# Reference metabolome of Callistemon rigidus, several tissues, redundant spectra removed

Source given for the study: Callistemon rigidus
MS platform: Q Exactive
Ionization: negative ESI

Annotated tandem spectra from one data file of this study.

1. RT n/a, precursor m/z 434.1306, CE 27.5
59.014:260 <C2H3O2->
61.988:1000
71.014:99 <C3H3O2->
85.029:39
89.024:77 <C3H5O3->
101.024:77 <C4H5O3->
109.029:66 <C6H5O2->
113.025:40 <C5H5O3->
119.035:42 <C4H7O4->
139.040:40 <C7H7O3->
153.019:82 <C7H5O4->
209.082:42 <C11H13O4->
227.130:43 <C12H19O4->
287.150:121 <C14H23O6->
Interpretation: Precursor ion composition C17H24NO12-; no structure assigned.

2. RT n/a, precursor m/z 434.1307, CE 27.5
61.988:1000
168.043:33
209.082:71 <C11H13O4->
223.061:35
Interpretation: Best ion formula, uncertain: C17H24NO12-.

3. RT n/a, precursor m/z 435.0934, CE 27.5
59.014:65
71.014:33 <C3H3O2->
93.035:578 <C6H5O->
108.022:95
109.030:679 <C6H5O2->
137.025:1000 <C7H5O3->
138.028:35
152.012:146 <C7H4O4-•>
153.020:918 <C7H5O4->
154.024:35
297.062:97
315.072:241
435.093:619 <precursor>
Interpretation: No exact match. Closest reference: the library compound, COc1cc(C(=O)O)ccc1OC1OC(COC(=O)c2ccc(O)c(O)c2)C(O)C(O)C1O ([M-H]- 465.1038), shifted by -30.0106 (-CH2O). Likely C20H20O11, observed as [M-H]-. The scaffold is a hypothesis.

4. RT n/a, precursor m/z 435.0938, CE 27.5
59.014:80 <C2H3O2->
71.014:77 <C3H3O2->
101.025:72 <C4H5O3->
121.030:89 <C7H5O2->
123.009:92
124.017:231 <C6H4O3-•>
125.025:623 <C6H5O3->
149.996:393
168.007:692 <C7H4O5-•>
169.014:62 <C7H5O5->
289.166:52
341.067:67 <C18H13O7- (C2H6O4 lost)>
417.084:51 <C20H17O10- (H2O lost)>
435.093:1000 <precursor>
Interpretation: Ion C20H19O11-, likely [M-H]- of C20H20O11; structure open.

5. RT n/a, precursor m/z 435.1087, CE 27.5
61.988:119
93.035:133 <C6H5O->
109.030:266 <C6H5O2->
123.045:167 <C7H7O2->
151.040:172 <C8H7O3->
177.019:242 <C9H5O4->
189.019:582
190.027:130 <C10H6O4-•>
191.035:133 <C10H7O4->
217.014:350
219.030:132 <C11H7O5->
231.030:106 <C12H7O5->
341.067:1000 <C18H13O7- (C6H6O lost)>
435.107:320 <precursor>
Interpretation: Composition C24H19O8-; not identified further. Class: Flavonoids.

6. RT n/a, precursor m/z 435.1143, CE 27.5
59.014:89 <C2H3O2->
71.014:74 <C3H3O2->
89.024:40 <C3H5O3->
101.025:63 <C4H5O3->
107.014:57
113.025:34 <C5H5O3->
123.009:134
125.025:259 <C6H5O3->
139.004:45
151.004:105
165.055:41 <C9H9O3->
169.014:330 <C7H5O5->
271.046:65 <C11H11O8->
435.114:1000 <precursor>
Interpretation: Composition C17H23O13-; not identified further.

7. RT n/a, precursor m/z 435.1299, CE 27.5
59.014:130
81.035:127 <C5H5O->
95.050:107 <C6H7O->
123.045:175 <C7H7O2->
125.025:225 <C6H5O3->
137.061:137 <C8H9O2->
165.056:98 <C9H9O3->
167.035:512 <C8H7O4->
179.035:82 <C9H7O4->
209.046:157 <C10H9O5->
273.077:98 <C15H13O5- (*c1c(O)cc(O)c(C(=O)CCc2ccc(O)cc2)c1O)>
315.088:1000 <C17H15O6->
316.092:75
345.098:260 <C18H17O7- (C3H6O3 lost)>
Interpretation: C21H24O10, seen as [M-H]-. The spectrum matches Nothofagin, O=C(CCc1ccc(O)cc1)c1c(O)cc(O)c(C2OC(CO)C(O)C(O)C2O)c1O (MSI level 2).

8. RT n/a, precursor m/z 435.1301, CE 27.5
81.035:127 <C5H5O->
83.014:47 <C4H3O2->
93.035:90 <C6H5O->
119.050:108 <C8H7O->
123.045:342 <C7H7O2->
125.025:171 <C6H5O3->
151.004:37
167.035:841 <C8H7O4->
179.035:90 <C9H7O4->
273.077:1000 <C15H13O5->
274.081:77
Interpretation: Phloridzin, C21H24O10, [M-H]-, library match (level 2). SMILES O=C(CCc1ccc(O)cc1)c1c(O)cc(O)cc1OC1OC(CO)C(O)C(O)C1O Regioisomers cannot be ruled out by MS2. Belongs to Phenylpropanoids and polyketides > Flavonoids.

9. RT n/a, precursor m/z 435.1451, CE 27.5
159.045:187 <C10H7O2->
161.025:51 <C9H5O3->
173.061:43 <C11H9O2->
175.076:56 <C11H11O2->
178.064:42
185.061:63 <C12H9O2->
197.061:104 <C13H9O2->
199.040:100 <C12H7O3->
201.056:163 <C12H9O3->
213.056:125 <C13H9O3->
241.051:1000 <C14H9O4->
242.057:161
243.066:855 <C14H11O4->
244.070:56
Interpretation: Composition C25H23O7-; not identified further. Class: Benzodioxanes.

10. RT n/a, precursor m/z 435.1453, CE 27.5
59.014:64 <C2H3O2->
70.014:55
96.960:43
159.045:146 <C10H7O2->
173.061:39
185.061:92 <C12H9O2->
197.061:93 <C13H9O2->
199.040:128 <C12H7O3->
201.055:96 <C12H9O3->
213.056:149 <C13H9O3->
241.051:1000 <C14H9O4->
242.057:158
243.066:696 <C14H11O4->
244.070:51
Interpretation: Composition C25H23O7-; not identified further. Class: Benzodioxanes.

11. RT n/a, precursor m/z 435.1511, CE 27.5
59.014:446 <C2H3O2->
61.988:206
71.014:405 <C3H3O2->
101.024:208 <C4H5O3->
120.996:238
123.009:267
125.025:869 <C6H5O3->
149.024:274 <C8H5O3->
150.033:330 <C8H6O3-•>
151.004:242
165.056:1000 <C9H9O3->
169.015:801 <C7H5O5->
195.066:240 <C10H11O4->
327.108:195 <C15H19O8->
Interpretation: Composition C18H27O12-; not identified further.

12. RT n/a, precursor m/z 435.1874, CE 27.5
59.014:486 <C2H3O2->
71.014:226 <C3H3O2->
73.029:111 <C3H5O2->
89.024:112 <C3H5O3->
93.035:181 <C6H5O->
101.024:541 <C4H5O3->
123.045:610 <C7H7O2->
137.025:512 <C7H5O3->
139.113:195 <C9H15O->
152.012:140 <C7H4O4-•>
153.056:487 <C8H9O3->
183.103:227 <C10H15O3->
243.124:1000 <C12H19O5->
281.067:686
Interpretation: Level 4: C19H31O11-.

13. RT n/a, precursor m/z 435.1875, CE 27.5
59.014:605 <C2H3O2->
71.014:225 <C3H3O2->
93.035:147 <C6H5O->
101.024:330 <C4H5O3->
123.045:240 <C7H7O2->
137.025:378 <C7H5O3->
139.113:176 <C9H15O->
152.012:178 <C7H4O4-•>
153.056:163 <C8H9O3->
183.103:259 <C10H15O3->
243.124:1000 <C12H19O5->
281.067:246
285.135:210 <C14H21O6->
345.155:216 <C16H25O8- (C3H6O3 lost)>
Interpretation: Formula only (level 4): ion C19H31O11-; adduct uncertain.

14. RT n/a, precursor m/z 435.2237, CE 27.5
55.019:69 <C3H3O->
59.014:471 <C2H3O2->
61.988:199
71.014:599 <C3H3O2->
73.030:294 <C3H5O2->
83.014:219 <C4H3O2->
85.030:339 <C4H5O2->
89.025:110 <C3H5O3->
99.009:95 <C4H3O3->
101.024:643 <C4H5O3->
113.025:245 <C5H5O3->
161.046:289 <C6H9O5->
289.166:1000 <C14H25O6->
435.223:231 <precursor>
Interpretation: Composition C20H35O10-; not identified further.

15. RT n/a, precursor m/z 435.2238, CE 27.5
59.014:831 <C2H3O2->
71.014:629 <C3H3O2->
73.030:164 <C3H5O2->
85.030:99 <C4H5O2->
89.025:1000 <C3H5O3->
99.009:272 <C4H3O3->
101.025:398 <C4H5O3->
113.025:136 <C5H5O3->
119.035:126 <C4H7O4->
125.025:60 <C6H5O3->
131.035:159 <C5H7O4->
149.046:448 <C5H9O5->
191.056:138 <C7H11O6->
435.222:131 <precursor>
Interpretation: Ion C20H35O10-, likely [M-H]- of C20H36O10; structure open.

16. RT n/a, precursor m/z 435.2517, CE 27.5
78.959:630 <O3P->
96.970:64 <H2O4P->
152.996:1000 <C3H6O5P->
171.007:33 <C3H8O6P->
435.251:62 <precursor>
Interpretation: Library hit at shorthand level: LPA 18:1 | C21H41O7P | [M-H]-.

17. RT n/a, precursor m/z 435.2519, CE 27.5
78.959:537 <O3P->
96.970:55 <H2O4P->
152.996:1000 <C3H6O5P->
171.007:39 <C3H8O6P->
435.251:49 <precursor>
Interpretation: [M-H]- of LPA 18:1, C21H41O7P; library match, given at the level the spectrum supports. (lysophosphatidic acid)

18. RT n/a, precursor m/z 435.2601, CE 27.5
59.014:1000 <C2H3O2->
71.014:655 <C3H3O2->
73.030:92 <C3H5O2->
85.030:218 <C4H5O2->
89.024:640 <C3H5O3->
101.024:414 <C4H5O3->
113.025:293 <C5H5O3->
119.035:289 <C4H7O4->
161.046:172 <C6H9O5->
179.056:145 <C6H11O6->
193.123:364 <C12H17O2->
237.113:163 <C13H17O4->
273.207:177 <C15H29O4->
435.261:707 <precursor>
Interpretation: Composition C21H39O9-; not identified further.

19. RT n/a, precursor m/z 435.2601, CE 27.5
59.014:1000 <C2H3O2->
71.014:624 <C3H3O2->
73.029:96 <C3H5O2->
85.030:191 <C4H5O2->
89.025:612 <C3H5O3->
101.025:414 <C4H5O3->
109.030:100 <C6H5O2->
113.025:260 <C5H5O3->
119.035:287 <C4H7O4->
137.024:108 <C7H5O3->
161.046:115 <C6H9O5->
179.056:105 <C6H11O6->
243.124:173 <C12H19O5->
273.208:205 <C15H29O4->
Interpretation: Composition C21H39O9-; not identified further.

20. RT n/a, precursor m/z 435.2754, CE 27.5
59.014:72 <C2H3O2->
152.995:17
229.785:15
313.255:24 <C22H33O->
331.264:20 <C22H35O2->
357.245:20 <C23H33O3- (C2H6O3 lost)>
373.275:269 <C24H37O3- (CH2O3 lost)>
374.278:44
385.017:13
391.285:232 <C24H39O4- (CO2 lost)>
392.288:21
417.265:54 <C25H37O5- (H2O lost)>
435.275:1000 <precursor>
Interpretation: Ion C25H39O6-, likely [M-H]- of C25H40O6; structure open.

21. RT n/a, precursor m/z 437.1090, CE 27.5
59.014:65 <C2H3O2->
71.014:63 <C3H3O2->
85.030:33 <C4H5O2->
107.014:74
108.022:218 <C6H4O2-•>
123.009:122
123.045:131 <C7H7O2->
125.025:463 <C6H5O3->
139.004:47
140.012:33
151.004:96
169.014:564 <C7H5O5->
313.057:200 <C13H13O9->
437.109:1000 <precursor>
Interpretation: Composition C20H21O11-; not identified further.

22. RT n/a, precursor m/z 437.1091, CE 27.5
59.014:49 <C2H3O2->
125.025:220 <C6H5O3->
137.025:127 <C7H5O3->
168.007:143 <C7H4O5-•>
169.014:373 <C7H5O5->
179.035:153 <C9H7O4->
194.059:101 <C10H10O4-•>
209.082:102 <C11H13O4->
211.025:671 <C9H7O6->
212.069:108 <C10H12O5-•>
227.093:221 <C11H15O5->
271.046:1000 <C11H11O8->
331.067:123 <C13H15O10->
437.107:258 <precursor>
Interpretation: Ion C20H21O11-, likely [M-H]- of C20H22O11; structure open. Class: Benzene and substituted derivatives.
Structure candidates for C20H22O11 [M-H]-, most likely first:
  O=C(OCC1OC(OCc2ccccc2O)C(O)C(O)C1O)c1cc(O)c(O)c(O)c1 (in silico) 0.12
  not listed 0.88

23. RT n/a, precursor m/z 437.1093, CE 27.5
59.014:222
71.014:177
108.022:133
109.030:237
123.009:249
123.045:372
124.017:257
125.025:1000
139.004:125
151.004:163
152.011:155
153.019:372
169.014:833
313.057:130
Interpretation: Not annotated.

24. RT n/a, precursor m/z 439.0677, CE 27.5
96.960:69
123.045:28 <C7H7O2->
125.025:51 <C6H5O3->
219.030:36 <C11H7O5->
230.022:33
242.022:31
243.031:46 <C13H7O5->
245.010:28
259.024:38 <C13H7O6->
274.012:179
275.019:77 <C13H7O7->
287.020:185
288.027:217 <C14H8O7-•>
439.067:1000 <precursor>
Interpretation: Ion C22H15O10-, likely [M-H]- of C22H16O10; structure open.

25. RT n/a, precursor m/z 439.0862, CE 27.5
78.959:496 <O3P->
96.970:1000 <H2O4P->
Interpretation: Ion C12H24O15P-, likely [M-H]- of C12H25O15P; structure open.
Structure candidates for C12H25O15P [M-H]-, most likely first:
  O=P(O)(O)OC(O)C(O)C(O)C(O)C(O)COC1OC(CO)C(O)C(O)C1O (in silico) 0.07
  O=P(O)(O)OCC(O)C(O)C(O)C(O)C(O)OCC1OC(O)C(O)C(O)C1O (in silico) 0.03
  not listed 0.90

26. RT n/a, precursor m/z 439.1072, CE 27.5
79.957:72
96.960:1000 <HO4S->
439.107:346 <precursor>
Interpretation: Ion C20H23O9S-, likely [M-H]- of C20H24O9S; structure open.
Structure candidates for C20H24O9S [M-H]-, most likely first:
  COc1cc(CC2COC(c3ccc(O)c(OC)c3)C2COS(=O)(=O)O)ccc1O (in silico) 0.13
  COc1cc(C2c3cc(O)c(OC)cc3CC(CO)C2COS(=O)(=O)O)ccc1O 0.05
  not listed 0.82

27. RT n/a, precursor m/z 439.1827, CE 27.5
59.014:978 <C2H3O2->
71.014:368 <C3H3O2->
89.024:348 <C3H5O3->
101.024:323 <C4H5O3->
108.022:240 <C6H4O2-•>
109.030:205 <C6H5O2->
113.024:204 <C5H5O3->
125.025:1000 <C6H5O3->
133.051:288 <C5H9O4->
152.012:193 <C7H4O4-•>
169.015:738 <C7H5O5->
313.057:218
379.160:233 <C16H27O10- (C2H4O2 lost)>
439.178:271 <precursor>
Interpretation: Composition C18H31O12-; not identified further.

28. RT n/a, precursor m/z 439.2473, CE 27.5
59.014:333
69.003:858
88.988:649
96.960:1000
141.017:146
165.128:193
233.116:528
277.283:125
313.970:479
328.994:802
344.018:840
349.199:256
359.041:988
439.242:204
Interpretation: No annotation.

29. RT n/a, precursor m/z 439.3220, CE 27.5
57.035:253 <C3H5O->
71.014:28 <C3H3O2->
73.030:30 <C3H5O2->
111.045:11
307.242:27
377.285:12 <C27H37O- (C2H6O2 lost)>
389.286:29 <C28H37O- (CH6O2 lost)>
392.272:201 <C27H36O2-•>
393.275:29
407.296:288 <C28H39O2- (CH4O lost)>
408.300:39
417.280:15
419.297:37
439.323:1000 <precursor>
Interpretation: Composition C29H43O3-; not identified further.

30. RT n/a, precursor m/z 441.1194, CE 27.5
283.025:74
309.077:50 <C18H13O5->
327.088:41 <C18H15O6->
335.057:60 <C19H11O6->
353.067:65 <C19H13O7- (C4H8O2 lost)>
361.108:131 <C22H17O5- (CH4O4 lost)>
379.119:304 <C22H19O6- (CH2O3 lost)>
397.129:1000 <C22H21O7- (CO2 lost)>
398.132:117
Interpretation: Best ion formula, uncertain: C23H21O9-.

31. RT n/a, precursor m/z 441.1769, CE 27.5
81.035:87 <C5H5O->
111.045:49 <C6H7O2->
123.082:36
125.025:100 <C6H5O3->
125.061:49 <C7H9O2->
151.077:196 <C9H11O2->
165.092:253 <C10H13O2->
195.066:758 <C10H11O4->
196.070:36
209.082:1000 <C11H13O4->
210.086:48
Interpretation: Best ion formula, uncertain: C21H29O10-.

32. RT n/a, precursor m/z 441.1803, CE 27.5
59.014:77 <C2H3O2->
79.958:45
81.953:38
96.960:1000 <HO4S->
98.956:357
98.964:61
125.025:42 <C6H5O3->
135.045:95 <C8H7O2->
301.202:78 <C16H29O5->
361.224:145 <C18H33O7- (SO3 lost)>
441.181:452 <precursor>
Interpretation: Ion C18H33O10S-, likely [M-H]- of C18H34O10S; structure open.

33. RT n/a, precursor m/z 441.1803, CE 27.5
59.014:77 <C2H3O2->
79.958:45
81.953:38
96.960:1000 <HO4S->
98.956:357
98.964:61
125.025:42 <C6H5O3->
135.045:95 <C8H7O2->
301.202:78 <C16H29O5->
361.224:145 <C18H33O7- (SO3 lost)>
441.181:452 <precursor>
Interpretation: Ion C18H33O10S-, likely [M-H]- of C18H34O10S; structure open.
